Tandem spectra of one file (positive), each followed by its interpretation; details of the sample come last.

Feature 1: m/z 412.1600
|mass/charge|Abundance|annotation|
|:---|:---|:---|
|173.097|140|C12H13O+|
|215.107|143|C14H15O2+ loss of C5H11NO7|
|225.127|150|C16H17O+ loss of C3H9NO8|
|227.108|139|C15H15O2+ loss of C4H11NO7|
|229.085|136||
|231.101|148|C14H15O3+ loss of C5H11NO6|
|239.107|132|C16H15O2+ loss of C3H11NO7|
|241.122|169|C16H17O2+ loss of C3H9NO7|
|243.102|142|C15H15O3+ loss of C4H11NO6|
|253.124|141||
|257.118|188|C16H17O3+ loss of C3H9NO6|
|267.102|178|C17H15O3+ loss of C2H11NO6|
|269.117|183|C17H17O3+ loss of C2H9NO6|
|285.112|343|C17H17O4+ loss of C2H9NO5|
|285.149|198|C18H21O3+ loss of CH5NO6|
|287.128|178|C17H19O4+ loss of C2H7NO5|
|289.108|138|C16H17O5+ loss of C3H9NO4|
|303.124|263|C17H19O5+ loss of C2H7NO4|
|313.107|433|C18H17O5+ loss of CH9NO4|
|313.144|358||
|317.103|135|C17H17O6+ loss of C2H9NO3|
|331.118|591|C18H19O6+ loss of CH7NO3|
|331.155|369||
|341.102|178|C19H17O6+ loss of H9NO3|
|341.139|267||
|348.146|132||
|349.129|394|C18H21O7+ loss of CH5NO2|
|359.112|596|C19H19O7+ loss of 2 H2O + NH3|
|359.150|493||
|376.141|134||
|377.124|999|C19H21O8+ loss of H2O + NH3|
|377.161|559||
|394.151|226|C19H24NO8+ loss of H2O|
|395.131|693||
|395.174|191||
|412.159|177|C19H26NO9+ (precursor)|
Assignment: The ion is C19H26NO9+. Estimated probability 0.99. Eluted at 3.9 min.

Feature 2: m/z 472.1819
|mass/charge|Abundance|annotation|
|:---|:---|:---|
|83.049|210|C5H7O+|
|96.081|221||
|111.044|258|C6H7O2+|
|114.091|812||
|115.095|235||
|209.165|225||
|210.169|272||
|228.160|366|C12H22NO3+|
|228.179|241||
|229.163|369||
|245.186|218||
|246.189|238||
|269.117|220||
|285.112|244||
|299.128|250|C18H19O4+ loss of C3H11NO7|
|309.112|228|C19H17O4+ loss of C2H13NO7|
|313.106|248|C18H17O5+ loss of C3H13NO6|
|327.124|416|C19H19O5+ loss of C2H11NO6|
|342.247|223||
|345.134|357|C19H21O6+ loss of C2H9NO5|
|355.117|326|C20H19O6+ loss of CH11NO5|
|355.155|233||
|359.112|219|C19H19O7+ loss of C2H11NO4|
|359.273|466||
|373.128|721|C20H21O7+ loss of CH9NO4|
|373.167|263||
|377.124|273|C19H21O8+ loss of C2H9NO3|
|391.139|841|C20H23O8+ loss of CH7NO3|
|401.117|445||
|401.169|373|C18H27NO9+•|
|409.153|380||
|419.131|794||
|419.173|226||
|437.145|999|C21H25O10+ loss of H2O + NH3|
|454.349|337||
|455.160|328||
Assignment: The ion is C21H30NO11+. Estimated probability 0.99. Eluted at 3.9 min.

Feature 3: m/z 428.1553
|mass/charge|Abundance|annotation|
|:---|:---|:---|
|173.096|159|C12H13O+|
|184.073|182|C9H12O4+•|
|211.112|171|C15H15O+|
|227.107|227|C15H15O2+|
|229.122|174|C15H17O2+ loss of C4H9NO8|
|231.102|177|C14H15O3+ loss of C5H11NO7|
|241.123|206|C16H17O2+ loss of C3H9NO8|
|255.102|186|C16H15O3+ loss of C3H11NO7|
|257.118|217|C16H17O3+ loss of C3H9NO7|
|273.112|210|C16H17O4+ loss of C3H9NO6|
|283.097|234|C17H15O4+ loss of C2H11NO6|
|283.133|273|C18H19O3+ loss of CH7NO7|
|285.113|235|C17H17O4+ loss of C2H9NO6|
|285.148|179|C18H21O3+ loss of CH5NO7|
|287.127|212|C17H19O4+ loss of C2H7NO6|
|301.108|365|C17H17O5+ loss of C2H9NO5|
|301.144|341|C18H21O4+ loss of CH5NO6|
|311.092|161|C18H15O5+ loss of CH11NO5|
|311.128|306||
|315.123|236|C18H19O5+ loss of CH7NO5|
|319.118|265|C17H19O6+ loss of C2H7NO4|
|329.102|392|C18H17O6+ loss of CH9NO4|
|329.139|602||
|333.134|177|C18H21O6+ loss of CH5NO4|
|347.113|647|C18H19O7+ loss of CH7NO3|
|347.150|570||
|357.096|244|C19H17O7+ loss of H9NO3|
|357.133|462||
|365.123|416|C18H21O8+ loss of CH5NO2|
|365.162|191||
|375.107|636||
|375.145|798||
|393.118|999|C19H21O9+ loss of H2O + NH3|
|393.156|733||
|411.120|548||
|411.169|331||
Assignment: Likely formula C19H22O10 ([M+NH4]+, ion C19H26NO10+). Estimated probability 0.91. Eluted at 3.9 min.

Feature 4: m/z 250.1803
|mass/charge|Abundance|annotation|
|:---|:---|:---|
|86.097|842|C5H12N+ loss of C10H12O2|
|107.086|26||
|135.081|294|C9H11O+ loss of C6H13NO|
|137.096|38|C9H13O+ loss of C6H11NO|
|165.091|826|C10H13O2+ loss of C5H11N|
|176.107|18||
|190.087|17||
|204.101|21||
|232.097|53||
|232.133|43||
|250.181|999|C15H24NO2+ (precursor)|
Assignment: Likely formula C15H23NO2 ([M+H]+, ion C15H24NO2+). Estimated probability 0.81. Eluted at 3.9 min.

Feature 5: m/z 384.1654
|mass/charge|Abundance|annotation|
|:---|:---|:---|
|157.101|112|C12H13+|
|187.112|115|C13H15O+ loss of C5H11NO7|
|189.092|111|C12H13O2+ loss of C6H13NO6|
|197.096|116|C14H13O+ loss of C4H13NO7|
|213.126|120||
|215.107|184|C14H15O2+ loss of C4H11NO6|
|227.108|103||
|229.122|163|C15H17O2+ loss of C3H9NO6|
|231.139|108|C15H19O2+ loss of C3H7NO6|
|239.107|124|C16H15O2+ loss of C2H11NO6|
|241.123|202|C16H17O2+ loss of C2H9NO6|
|243.102|148|C15H15O3+ loss of C3H11NO5|
|257.117|294|C16H17O3+ loss of C2H9NO5|
|259.134|174||
|275.128|217|C16H19O4+ loss of C2H7NO4|
|285.113|359|C17H17O4+ loss of CH9NO4|
|285.149|165||
|287.128|122|C17H19O4+ loss of CH7NO4|
|289.107|110|C16H17O5+ loss of C2H9NO3|
|303.087|129|C16H15O6+ loss of C2H11NO2|
|303.123|539|C17H19O5+ loss of CH7NO3|
|303.160|141||
|313.107|188|C18H17O5+ loss of H9NO3|
|313.144|168||
|321.097|125|C16H17O7+ loss of C2H9NO|
|321.135|433||
|331.118|590|C18H19O6+ loss of 2 H2O + NH3|
|331.155|331||
|349.092|179||
|349.129|999|C18H21O7+ loss of H2O + NH3|
|349.166|247||
|366.113|168||
|366.159|170||
|367.102|156||
|367.139|723|C18H23O8+ loss of NH3|
|384.167|281|C18H26NO8+ (precursor)|
Assignment: Likely formula C18H22O8 ([M+NH4]+, ion C18H26NO8+). Estimated probability 0.98. Eluted at 3.9 min.

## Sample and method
Source given for the study: environmental samples
Mass spectrometer: Q Exactive
Study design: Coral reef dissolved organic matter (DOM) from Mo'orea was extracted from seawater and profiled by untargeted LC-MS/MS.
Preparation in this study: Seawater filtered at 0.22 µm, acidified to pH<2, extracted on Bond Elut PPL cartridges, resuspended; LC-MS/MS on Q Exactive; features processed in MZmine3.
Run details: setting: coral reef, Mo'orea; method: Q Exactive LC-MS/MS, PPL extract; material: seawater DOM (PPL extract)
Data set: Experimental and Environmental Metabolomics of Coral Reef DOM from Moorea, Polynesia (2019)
